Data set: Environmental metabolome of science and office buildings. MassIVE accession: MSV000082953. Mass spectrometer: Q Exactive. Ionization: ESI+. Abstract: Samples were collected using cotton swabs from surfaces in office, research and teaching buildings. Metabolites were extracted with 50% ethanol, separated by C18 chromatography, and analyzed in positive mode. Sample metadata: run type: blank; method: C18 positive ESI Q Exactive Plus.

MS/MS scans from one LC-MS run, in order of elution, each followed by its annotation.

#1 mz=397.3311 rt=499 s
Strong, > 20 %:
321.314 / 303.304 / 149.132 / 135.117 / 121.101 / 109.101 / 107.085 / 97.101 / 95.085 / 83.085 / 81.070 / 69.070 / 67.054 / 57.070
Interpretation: Ion formula C24H45O4+; adduct and structure open. Estimated probability 0.97.
Peak assignments: 57.070 C4H9+ | 67.054 C5H7+ | 69.070 C5H9+ | 81.070 C6H9+ | 83.085 C6H11+ | 95.085 C7H11+ | 97.101 C7H13+ | 107.085 C8H11+ | 109.101 C8H13+ | 135.117 C10H15+ | 149.132 C11H17+ | 303.304 C22H39+ (C2H6O4 lost) | 321.314 C22H41O+ (C2H4O3 lost)

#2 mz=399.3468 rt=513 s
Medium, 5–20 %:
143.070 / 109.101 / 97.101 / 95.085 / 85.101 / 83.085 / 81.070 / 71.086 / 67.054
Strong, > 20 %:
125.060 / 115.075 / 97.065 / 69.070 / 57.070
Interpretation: Likely formula C24H46O4 ([M+H]+, ion C24H47O4+). Estimated probability 0.85.
Peak assignments: 57.070 C4H9+ | 67.054 C5H7+ | 69.070 C5H9+ | 71.086 C5H11+ | 81.070 C6H9+ | 83.085 C6H11+ | 85.101 C6H13+ | 95.085 C7H11+ | 97.065 C6H9O+ | 97.101 C7H13+ | 109.101 C8H13+ | 115.075 C6H11O2+ | 125.060 C7H9O2+ | 143.070 C7H11O3+

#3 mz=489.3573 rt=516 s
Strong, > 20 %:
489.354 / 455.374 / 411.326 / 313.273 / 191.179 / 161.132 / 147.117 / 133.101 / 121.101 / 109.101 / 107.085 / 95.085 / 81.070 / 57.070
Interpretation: Ion formula C30H49O5+; adduct and structure open. Estimated probability 0.99.
Peak assignments: 57.070 C4H9+ | 81.070 C6H9+ | 95.085 C7H11+ | 107.085 C8H11+ | 109.101 C8H13+ | 133.101 C10H13+ | 147.117 C11H15+ | 161.132 C12H17+ | 191.179 C14H23+ | 313.273 C19H37O3+ | 411.326 C28H43O2+ (C2H6O3 lost) | 489.354 C30H49O5+ precursor

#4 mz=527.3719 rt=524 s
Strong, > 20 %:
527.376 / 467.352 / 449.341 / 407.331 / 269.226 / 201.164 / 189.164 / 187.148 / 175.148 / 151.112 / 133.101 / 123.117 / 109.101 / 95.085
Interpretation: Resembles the [M+H]+ spectrum of 2a-Acetoxy-3,22-stictandione (CC(=O)OC1CC2(C)C(CCC3(C)C2CCC2C4(C)CCC(C)(C)C(=O)C4CCC23C)C(C)(C)C1=O, m/z 499.3782); the precursor differs by +CO. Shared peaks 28, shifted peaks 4. Formula C33H50O5, [M+H]+. The formula is firmer than the structure.
Peak assignments: 95.085 C7H11+ | 109.101 C8H13+ | 123.117 C9H15+ | 133.101 C10H13+ | 151.112 C10H15O+ | 175.148 C13H19+ | 187.148 C14H19+ | 189.164 C14H21+ | 201.164 C15H21+ | 449.341 C31H45O2+ (C2H6O3 lost) | 467.352 C31H47O3+ (C2H4O2 lost) | 527.376 C33H51O5+ precursor

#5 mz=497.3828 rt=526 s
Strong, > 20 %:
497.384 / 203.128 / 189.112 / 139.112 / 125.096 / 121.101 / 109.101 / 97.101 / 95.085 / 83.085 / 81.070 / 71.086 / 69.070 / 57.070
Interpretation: Level 4: C29H52O6 | [M+H]+.
Peak assignments: 57.070 C4H9+ | 69.070 C5H9+ | 71.086 C5H11+ | 81.070 C6H9+ | 83.085 C6H11+ | 95.085 C7H11+ | 97.101 C7H13+ | 109.101 C8H13+ | 139.112 C9H15O+ | 189.112 C9H17O4+ | 203.128 C10H19O4+ | 497.384 C29H53O6+ precursor

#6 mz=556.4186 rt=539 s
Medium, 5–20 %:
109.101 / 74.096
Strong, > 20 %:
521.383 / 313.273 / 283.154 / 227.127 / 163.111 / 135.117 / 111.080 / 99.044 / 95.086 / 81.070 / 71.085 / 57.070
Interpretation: Likely formula C31H54O7 ([M+NH4]+, ion C31H58NO7+). Class: Glycerolipids. Estimated probability 0.98.
Peak assignments: 57.070 C4H9+ | 71.085 C5H11+ | 81.070 C6H9+ | 95.086 C7H11+ | 99.044 C5H7O2+ | 109.101 C8H13+ | 111.080 C7H11O+ | 135.117 C10H15+ | 163.111 C11H15O+ | 227.127 C12H19O4+ | 283.154 C15H23O5+ | 313.273 C19H37O3+ | 521.383 C31H53O6+ (H2O + NH3 lost)

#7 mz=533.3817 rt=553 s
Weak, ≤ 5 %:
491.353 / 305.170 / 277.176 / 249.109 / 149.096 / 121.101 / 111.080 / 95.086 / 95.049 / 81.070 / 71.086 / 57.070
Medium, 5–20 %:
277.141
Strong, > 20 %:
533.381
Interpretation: Likely formula C30H54O6 ([M+Na]+, ion C30H54NaO6+). Estimated probability 0.95.
Peak assignments: 57.070 C4H9+ | 71.086 C5H11+ | 81.070 C6H9+ | 95.049 C6H7O+ | 95.086 C7H11+ | 111.080 C7H11O+ | 149.096 C10H13O+ | 249.109 C12H18NaO4+ | 277.141 C14H22NaO4+ | 533.381 C30H54NaO6+ precursor

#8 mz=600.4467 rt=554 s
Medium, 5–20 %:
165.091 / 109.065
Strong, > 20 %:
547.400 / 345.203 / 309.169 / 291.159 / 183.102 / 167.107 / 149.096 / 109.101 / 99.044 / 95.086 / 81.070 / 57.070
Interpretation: Likely formula C33H58O8 ([M+NH4]+, ion C33H62NO8+). Estimated probability 0.96.
Peak assignments: 57.070 C4H9+ | 81.070 C6H9+ | 95.086 C7H11+ | 99.044 C5H7O2+ | 109.065 C7H9O+ | 109.101 C8H13+ | 149.096 C10H13O+ | 165.091 C10H13O2+ | 167.107 C10H15O2+ | 183.102 C10H15O3+ | 291.159 C17H23O4+ | 309.169 C17H25O5+ | 547.400 C33H55O6+ (2 H2O + NH3 lost)

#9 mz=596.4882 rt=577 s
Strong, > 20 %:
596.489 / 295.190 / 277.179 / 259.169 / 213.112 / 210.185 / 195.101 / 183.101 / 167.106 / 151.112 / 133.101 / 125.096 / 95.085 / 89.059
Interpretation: Ion formula C35H66NO6+; adduct and structure open. Estimated probability 0.98.
Peak assignments: 95.085 C7H11+ | 133.101 C10H13+ | 151.112 C10H15O+ | 167.106 C10H15O2+ | 183.101 C10H15O3+ | 195.101 C11H15O3+ | 210.185 C13H24NO+ | 213.112 C11H17O4+ | 259.169 C17H23O2+ | 277.179 C17H25O3+ | 295.190 C17H27O4+ | 596.489 C35H66NO6+ precursor

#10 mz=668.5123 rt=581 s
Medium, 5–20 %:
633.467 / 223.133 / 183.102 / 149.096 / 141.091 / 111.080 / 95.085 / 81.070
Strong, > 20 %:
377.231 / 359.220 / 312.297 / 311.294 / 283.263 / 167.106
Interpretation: Likely formula C38H66O8 ([M+NH4]+, ion C38H70NO8+). Estimated probability 0.92.
Peak assignments: 81.070 C6H9+ | 95.085 C7H11+ | 111.080 C7H11O+ | 141.091 C8H13O2+ | 149.096 C10H13O+ | 167.106 C10H15O2+ | 183.102 C10H15O3+ | 223.133 C13H19O3+ | 283.263 C18H35O2+ | 311.294 C20H39O2+ | 359.220 C22H31O4+

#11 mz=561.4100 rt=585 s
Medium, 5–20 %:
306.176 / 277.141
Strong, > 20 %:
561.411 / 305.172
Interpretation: Likely formula C32H58O6 ([M+Na]+, ion C32H58NaO6+). Class: Fatty Acyls. Estimated probability 0.99.
Peak assignments: 277.141 C14H22NaO4+ | 305.172 C16H26NaO4+ | 561.411 C32H58NaO6+ precursor

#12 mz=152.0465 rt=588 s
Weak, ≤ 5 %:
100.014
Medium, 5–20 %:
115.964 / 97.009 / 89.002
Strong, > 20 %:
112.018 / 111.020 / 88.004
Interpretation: No confident match or formula.

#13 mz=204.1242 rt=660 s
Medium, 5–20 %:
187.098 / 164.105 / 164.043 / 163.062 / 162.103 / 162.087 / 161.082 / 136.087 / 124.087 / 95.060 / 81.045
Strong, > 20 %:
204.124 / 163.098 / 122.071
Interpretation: Ion formula C10H14N5+; adduct and structure open. Estimated probability 1.00.
Peak assignments: 81.045 C4H5N2+ | 95.060 C5H7N2+ | 122.071 C6H8N3+ (C4H6N2 lost) | 124.087 C6H10N3+ (C4H4N2 lost) | 136.087 C7H10N3+ (C3H4N2 lost) | 161.082 C8H9N4+ (C2H5N lost) | 162.103 C9H12N3+ (CH2N2 lost) | 163.098 C8H11N4+ (C2H3N lost) | 164.105 C8H12N4+• | 187.098 C10H11N4+ (NH3 lost) | 204.124 C10H14N5+ precursor
